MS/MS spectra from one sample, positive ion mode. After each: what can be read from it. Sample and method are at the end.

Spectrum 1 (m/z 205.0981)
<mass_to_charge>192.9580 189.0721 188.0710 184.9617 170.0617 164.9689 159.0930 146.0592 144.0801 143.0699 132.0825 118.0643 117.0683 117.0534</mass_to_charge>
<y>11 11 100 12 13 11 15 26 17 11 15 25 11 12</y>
Ion formula C11H13N2O2+; adduct and structure open. Likely class: Carboxylic acids and derivatives. Confidence 0.99. Observed at 1.2 min.
Chance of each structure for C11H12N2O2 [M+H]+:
- 26% Tryptophan, NC(Cc1c[nH]c2ccccc12)C(=O)O
- 74% other
Peaks:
- 117.0683 C9H9+ (loss of C2H4N2O2)
- 118.0643 C8H8N+ (loss of C3H5NO2)
- 132.0825 C9H10N+ (loss of C2H3NO2)
- 144.0801 C10H10N+ (loss of CH3NO2)
- 146.0592 C9H8NO+ (loss of C2H5NO)
- 159.0930 C10H11N2+ (loss of CH2O2)
- 170.0617 C11H8NO+ (loss of H2O + NH3)
- 188.0710 C11H10NO2+ (loss of NH3)

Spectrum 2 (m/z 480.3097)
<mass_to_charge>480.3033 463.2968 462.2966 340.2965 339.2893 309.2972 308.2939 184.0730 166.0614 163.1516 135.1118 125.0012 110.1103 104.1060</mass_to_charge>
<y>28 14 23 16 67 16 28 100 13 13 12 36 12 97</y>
Ion formula C23H47NO7P+; adduct and structure open. Likely class: Glycerophospholipids. Confidence 0.92. Observed at 6.9 min.
Peaks:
- 104.1060 C5H14NO+
- 125.0012 C2H6O4P+
- 166.0614 C5H13NO3P+
- 184.0730 C5H15NO4P+
- 308.2939 C20H38NO+
- 339.2893 C21H39O3+
- 462.2966 C23H45NO6P+ (loss of H2O)

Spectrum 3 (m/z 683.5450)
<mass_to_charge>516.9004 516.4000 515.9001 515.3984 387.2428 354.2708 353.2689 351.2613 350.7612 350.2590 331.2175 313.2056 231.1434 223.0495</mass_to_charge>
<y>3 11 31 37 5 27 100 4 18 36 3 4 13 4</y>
Ion formula C38H76NaO8+; adduct and structure open. Confidence 0.99. Observed at 9.2 min.

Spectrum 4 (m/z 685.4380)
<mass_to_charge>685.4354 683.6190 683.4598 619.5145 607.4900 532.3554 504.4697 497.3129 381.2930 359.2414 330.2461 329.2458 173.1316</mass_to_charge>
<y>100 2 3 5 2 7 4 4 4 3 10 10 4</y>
No annotation. Observed at 10.7 min.

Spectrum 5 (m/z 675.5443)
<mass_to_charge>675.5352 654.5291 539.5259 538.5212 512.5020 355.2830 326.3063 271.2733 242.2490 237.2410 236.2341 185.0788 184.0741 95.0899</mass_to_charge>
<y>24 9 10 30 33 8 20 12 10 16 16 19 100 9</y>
sphingomyelin; SM 32:1;O2; C37H75N2O6P; [M+H]+. Only the total of carbons and double bonds is known. Observed at 11.2 min.
Peaks:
- 242.2490 C15H32NO+
- 271.2733 C16H35N2O+
- 326.3063 C20H40NO2+
- 538.5212 C34H68NO3+

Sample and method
Acquired on: maXis
Clinical group: chronic periodontitis
Method: C18 reversed-phase UPLC, maXis Q-TOF, positive ESI
Time: baseline (visit 1)
Project: Periodontitis
Tags: periodontitis
